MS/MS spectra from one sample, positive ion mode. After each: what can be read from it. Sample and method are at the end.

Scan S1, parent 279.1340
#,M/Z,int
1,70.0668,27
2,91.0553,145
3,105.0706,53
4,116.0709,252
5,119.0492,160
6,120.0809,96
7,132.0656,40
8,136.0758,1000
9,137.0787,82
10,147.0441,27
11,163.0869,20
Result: [M+H]+ of C14H18N2O4. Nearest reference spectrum tyrosyl-proline, NC(Cc1ccc(O)cc1)C(=O)N1CCCC1C(=O)O; the fit is partial, so an isomer is as likely. Compound class: Organic acids and derivatives / Carboxylic acids and derivatives. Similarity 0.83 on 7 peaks. tR 0.7 min.
Fragment ions: 147.0441 C9H7O2+; 136.0758 C8H10NO+; 119.0492 C8H7O+; 116.0709 C5H10NO2+; 91.0553 C7H7+

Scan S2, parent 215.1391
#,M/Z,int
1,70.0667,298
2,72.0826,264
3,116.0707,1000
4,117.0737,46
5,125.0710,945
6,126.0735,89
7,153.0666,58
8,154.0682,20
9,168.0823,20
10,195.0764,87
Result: Ion C10H19N2O3+, likely [M+H]+ of C10H18N2O3; structure open. Likely class: Carboxylic acids and derivatives. Estimated probability 0.99. tR 0.4 min.
Fragment ions: 153.0666 C7H9N2O2+ (C3H10O lost); 125.0710 C6H9N2O+ (C4H10O2 lost); 116.0707 C5H10NO2+ (C5H9NO lost)

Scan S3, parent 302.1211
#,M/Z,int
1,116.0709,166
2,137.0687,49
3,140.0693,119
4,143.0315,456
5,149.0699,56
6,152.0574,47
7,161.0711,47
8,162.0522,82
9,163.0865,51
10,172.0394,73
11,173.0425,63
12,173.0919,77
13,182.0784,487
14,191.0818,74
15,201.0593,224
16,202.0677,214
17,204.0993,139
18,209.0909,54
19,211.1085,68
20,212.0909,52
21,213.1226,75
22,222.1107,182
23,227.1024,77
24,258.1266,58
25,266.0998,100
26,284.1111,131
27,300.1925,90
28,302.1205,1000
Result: Ion C11H21NNaO7+, likely [M+Na]+ of C11H21NO7; structure open. Estimated probability 0.96. tR 0.3 min.
Fragment ions: 302.1205 C11H21NNaO7+ precursor; 284.1111 C11H19NNaO6+ (H2O lost); 222.1107 C10H17NNaO3+ (CH4O4 lost); 182.0784 C7H13NNaO3+; 173.0425 C5H10NaO5+; 143.0315 C4H8NaO4+; 140.0693 C5H11NNaO2+; 116.0709 C5H10NO2+
Chance of each structure for C11H21NO7 [M+Na]+: CC(C)C(NC(C=O)C(O)C(O)C(O)CO)C(=O)O: 0.21; something else: 0.79

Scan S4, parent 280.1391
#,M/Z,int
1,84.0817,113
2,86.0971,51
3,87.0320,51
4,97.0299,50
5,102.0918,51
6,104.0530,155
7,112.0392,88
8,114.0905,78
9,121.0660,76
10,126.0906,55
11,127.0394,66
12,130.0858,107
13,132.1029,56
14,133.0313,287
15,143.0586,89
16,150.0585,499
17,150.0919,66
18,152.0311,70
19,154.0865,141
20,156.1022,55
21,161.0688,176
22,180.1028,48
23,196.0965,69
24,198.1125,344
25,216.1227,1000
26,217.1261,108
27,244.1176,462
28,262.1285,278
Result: Ion C11H22NO7+, likely [M+H]+ of C11H21NO7; structure open. Likely class: Carboxylic acids and derivatives. Estimated probability 0.97. tR 0.4 min.
Fragment ions: 262.1285 C11H20NO6+ (H2O lost); 244.1176 C11H18NO5+ (2 H2O lost); 216.1227 C10H18NO4+ (CH2O2 + H2O lost); 198.1125 C10H16NO3+ (CH6O4 lost); 196.0965 C10H14NO3+ (CH8O4 lost); 180.1028 C10H14NO2+; 156.1022 C8H14NO2+; 154.0865 C8H12NO2+; 150.0919 C9H12NO+; 132.1029 C6H14NO2+; 130.0858 C6H12NO2+; 127.0394 C6H7O3+; 126.0906 C7H12NO+; 121.0660 C8H9O+; 112.0392 C5H6NO2+; 102.0918 C5H12NO+; 86.0971 C5H12N+; 84.0817 C5H10N+
Chance of each structure for C11H21NO7 [M+H]+: CC(C)C(NCC(=O)C(O)C(O)C(O)CO)C(=O)O: 0.22; N-(1-Deoxy-1-fructosyl)valine, CC(C)C(NCC1(O)OC(CO)C(O)C1O)C(=O)O: 0.20; N-(1-deoxy-fructopyranos-1-yl)-valine betaine, CC(C)C(NCC1(O)OCC(O)C(O)C1O)C(=O)O: 0.19; CC(C)C(NC(C=O)C(O)C(O)C(O)CO)C(=O)O: 0.08; something else: 0.31

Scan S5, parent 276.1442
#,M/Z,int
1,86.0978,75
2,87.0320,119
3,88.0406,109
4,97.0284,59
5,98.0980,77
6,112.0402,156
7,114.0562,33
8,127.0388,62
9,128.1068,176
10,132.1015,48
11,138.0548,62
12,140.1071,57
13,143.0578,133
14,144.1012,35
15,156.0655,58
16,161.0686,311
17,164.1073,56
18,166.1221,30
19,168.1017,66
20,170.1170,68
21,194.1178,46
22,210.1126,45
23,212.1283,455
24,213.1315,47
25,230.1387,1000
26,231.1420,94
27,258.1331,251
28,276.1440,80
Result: Composition C12H22NO6+; not identified further. Likely class: Carboxylic acids and derivatives. Estimated probability 1.00. tR 0.4 min.
Fragment ions: 276.1440 C12H22NO6+ precursor; 258.1331 C12H20NO5+ (H2O lost); 230.1387 C11H20NO4+ (CH2O2 lost); 212.1283 C11H18NO3+ (CH2O2 + H2O lost); 210.1126 C11H16NO3+ (CH6O3 lost); 194.1178 C11H16NO2+ (CH6O4 lost); 170.1170 C9H16NO2+; 168.1017 C9H14NO2+; 164.1073 C10H14NO+; 156.0655 C7H10NO3+; 140.1071 C8H14NO+; 138.0548 C7H8NO2+; 132.1015 C6H14NO2+; 128.1068 C7H14NO+; 127.0388 C6H7O3+; 112.0402 C5H6NO2+; 97.0284 C5H5O2+

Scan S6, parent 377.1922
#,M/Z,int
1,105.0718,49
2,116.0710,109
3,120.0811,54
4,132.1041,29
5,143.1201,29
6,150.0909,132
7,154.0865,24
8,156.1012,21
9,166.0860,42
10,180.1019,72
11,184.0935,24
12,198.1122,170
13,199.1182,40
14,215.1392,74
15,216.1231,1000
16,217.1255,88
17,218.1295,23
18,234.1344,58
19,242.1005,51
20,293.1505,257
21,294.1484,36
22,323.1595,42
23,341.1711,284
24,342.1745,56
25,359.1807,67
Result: Ion C16H29N2O8+, likely [M+H]+ of C16H28N2O8; structure open. Likely class: Carboxylic acids and derivatives. Estimated probability 0.98. tR 0.6 min.
Fragment ions: 359.1807 C16H27N2O7+ (H2O lost); 341.1711 C16H25N2O6+ (2 H2O lost); 323.1595 C16H23N2O5+ (3 H2O lost); 293.1505 C15H21N2O4+ (CH8O4 lost); 234.1344 C10H20NO5+; 216.1231 C10H18NO4+; 215.1392 C10H19N2O3+; 198.1122 C10H16NO3+; 180.1019 C10H14NO2+; 166.0860 C9H12NO2+; 150.0909 C9H12NO+; 120.0811 C8H10N+; 116.0710 C5H10NO2+
Chance of each structure for C16H28N2O8 [M+H]+: CC(C)C(NCC(=O)C(O)C(O)C(O)CO)C(=O)N1CCCC1C(=O)O (in silico): 0.14; something else: 0.86

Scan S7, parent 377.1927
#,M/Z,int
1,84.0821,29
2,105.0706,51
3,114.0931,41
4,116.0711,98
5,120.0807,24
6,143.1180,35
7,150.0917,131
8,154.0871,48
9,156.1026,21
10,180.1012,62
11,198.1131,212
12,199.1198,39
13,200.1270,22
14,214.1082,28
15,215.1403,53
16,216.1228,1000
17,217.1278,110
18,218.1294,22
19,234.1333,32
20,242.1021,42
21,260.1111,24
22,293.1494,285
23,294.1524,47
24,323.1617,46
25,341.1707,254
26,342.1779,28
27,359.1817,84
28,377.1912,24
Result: Ion C16H29N2O8+, likely [M+H]+ of C16H28N2O8; structure open. Likely class: Carboxylic acids and derivatives. Estimated probability 0.98. tR 0.6 min.
Fragment ions: 377.1912 C16H29N2O8+ precursor; 359.1817 C16H27N2O7+ (H2O lost); 341.1707 C16H25N2O6+ (2 H2O lost); 323.1617 C16H23N2O5+ (3 H2O lost); 293.1494 C15H21N2O4+ (CH8O4 lost); 242.1021 C11H16NO5+; 216.1228 C10H18NO4+; 215.1403 C10H19N2O3+; 198.1131 C10H16NO3+; 180.1012 C10H14NO2+; 154.0871 C8H12NO2+; 150.0917 C9H12NO+; 116.0711 C5H10NO2+; 105.0706 C8H9+
Chance of each structure for C16H28N2O8 [M+H]+: CC(C)C(NCC(=O)C(O)C(O)C(O)CO)C(=O)N1CCCC1C(=O)O (in silico): 0.14; something else: 0.86

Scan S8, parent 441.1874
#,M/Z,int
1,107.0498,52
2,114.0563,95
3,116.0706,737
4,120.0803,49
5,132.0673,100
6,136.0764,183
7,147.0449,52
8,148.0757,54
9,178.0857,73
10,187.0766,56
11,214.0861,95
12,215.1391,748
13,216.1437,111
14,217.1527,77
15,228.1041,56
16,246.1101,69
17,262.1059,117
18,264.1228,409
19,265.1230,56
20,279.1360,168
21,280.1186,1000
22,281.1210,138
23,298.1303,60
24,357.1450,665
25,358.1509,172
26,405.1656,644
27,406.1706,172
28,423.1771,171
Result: Ion C20H29N2O9+, likely [M+H]+ of C20H28N2O9; structure open. Likely class: Carboxylic acids and derivatives. Estimated probability 0.92. tR 0.7 min.
Fragment ions: 423.1771 C20H27N2O8+ (H2O lost); 405.1656 C20H25N2O7+ (2 H2O lost); 357.1450 C19H21N2O5+ (CH8O4 lost); 280.1186 C14H18NO5+; 265.1230 C18H17O2+; 264.1228 C14H18NO4+; 215.1391 C10H19N2O3+; 214.0861 C13H12NO2+; 187.0766 C12H11O2+; 178.0857 C10H12NO2+; 148.0757 C9H10NO+; 147.0449 C9H7O2+; 136.0764 C8H10NO+; 120.0803 C8H10N+; 116.0706 C5H10NO2+; 107.0498 C7H7O+
Chance of each structure for C20H28N2O9 [M+H]+: O=C(CNC(Cc1ccc(O)cc1)C(=O)N1CCCC1C(=O)O)C(O)C(O)C(O)CO (in silico): 0.07; O=C(O)C1CCCN1C(=O)C(Cc1ccc(O)cc1)NCC1(O)OC(CO)C(O)C1O (in silico): 0.06; something else: 0.87

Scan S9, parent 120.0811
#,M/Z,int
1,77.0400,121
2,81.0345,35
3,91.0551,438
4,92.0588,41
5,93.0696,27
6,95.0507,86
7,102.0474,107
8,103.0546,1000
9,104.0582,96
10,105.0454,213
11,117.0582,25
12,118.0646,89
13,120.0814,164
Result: Composition C8H10N+; not identified further. Estimated probability 1.00. tR 0.5 min.
Fragment ions: 120.0814 C8H10N+ precursor; 103.0546 C8H7+ (NH3 lost); 102.0474 C8H6+•; 91.0551 C7H7+ (CH3N lost)

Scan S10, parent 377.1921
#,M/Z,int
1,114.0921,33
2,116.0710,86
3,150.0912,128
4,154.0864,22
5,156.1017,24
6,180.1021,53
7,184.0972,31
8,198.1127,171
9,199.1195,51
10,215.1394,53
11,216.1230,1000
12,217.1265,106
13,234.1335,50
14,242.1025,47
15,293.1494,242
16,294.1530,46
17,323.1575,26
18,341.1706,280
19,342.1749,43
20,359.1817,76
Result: Ion C16H29N2O8+, likely [M+H]+ of C16H28N2O8; structure open. Likely class: Carboxylic acids and derivatives. Estimated probability 1.00. tR 0.7 min.
Fragment ions: 359.1817 C16H27N2O7+ (H2O lost); 341.1706 C16H25N2O6+ (2 H2O lost); 293.1494 C15H21N2O4+ (CH8O4 lost); 242.1025 C11H16NO5+; 234.1335 C10H20NO5+; 216.1230 C10H18NO4+; 215.1394 C10H19N2O3+; 198.1127 C10H16NO3+; 180.1021 C10H14NO2+; 150.0912 C9H12NO+; 116.0710 C5H10NO2+
Chance of each structure for C16H28N2O8 [M+H]+: CC(C)C(NCC(=O)C(O)C(O)C(O)CO)C(=O)N1CCCC1C(=O)O (in silico): 0.14; something else: 0.86

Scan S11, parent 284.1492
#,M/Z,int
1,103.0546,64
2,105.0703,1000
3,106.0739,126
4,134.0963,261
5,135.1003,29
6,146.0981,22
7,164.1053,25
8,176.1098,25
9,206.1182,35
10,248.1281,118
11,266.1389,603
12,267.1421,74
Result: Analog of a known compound (OCC(O)C(O)C(O)CNCCc1ccccc1); mass difference +27.9949, +CO. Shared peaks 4, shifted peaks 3. Likely C14H21NO5, observed as [M+H]+. The scaffold is a hypothesis. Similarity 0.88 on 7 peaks. tR 0.8 min.
Fragment ions: 266.1389 C14H20NO4+ (H2O lost); 248.1281 C14H18NO3+ (2 H2O lost); 134.0963 C9H12N+; 105.0703 C8H9+

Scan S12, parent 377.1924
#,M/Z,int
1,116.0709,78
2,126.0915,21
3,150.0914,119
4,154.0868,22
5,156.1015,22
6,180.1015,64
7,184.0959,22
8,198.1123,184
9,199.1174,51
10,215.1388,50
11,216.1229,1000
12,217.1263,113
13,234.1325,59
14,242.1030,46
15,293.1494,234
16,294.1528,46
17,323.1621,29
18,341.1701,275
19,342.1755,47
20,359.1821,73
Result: Ion C16H29N2O8+, likely [M+H]+ of C16H28N2O8; structure open. Likely class: Carboxylic acids and derivatives. Estimated probability 1.00. tR 0.7 min.
Fragment ions: 359.1821 C16H27N2O7+ (H2O lost); 341.1701 C16H25N2O6+ (2 H2O lost); 293.1494 C15H21N2O4+ (CH8O4 lost); 242.1030 C11H16NO5+; 216.1229 C10H18NO4+; 215.1388 C10H19N2O3+; 198.1123 C10H16NO3+; 180.1015 C10H14NO2+; 150.0914 C9H12NO+; 116.0709 C5H10NO2+
Chance of each structure for C16H28N2O8 [M+H]+: CC(C)C(NCC(=O)C(O)C(O)C(O)CO)C(=O)N1CCCC1C(=O)O (in silico): 0.14; something else: 0.86

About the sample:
Source given for the study: food metagenome
Instrument: maXis
Study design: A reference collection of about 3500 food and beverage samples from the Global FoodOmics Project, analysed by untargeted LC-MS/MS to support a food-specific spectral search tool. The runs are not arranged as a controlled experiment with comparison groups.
Material: food and beverage
Method: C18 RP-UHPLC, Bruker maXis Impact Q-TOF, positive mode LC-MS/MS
Extract: ethanol
Title: Global Foodomics dataset 3500
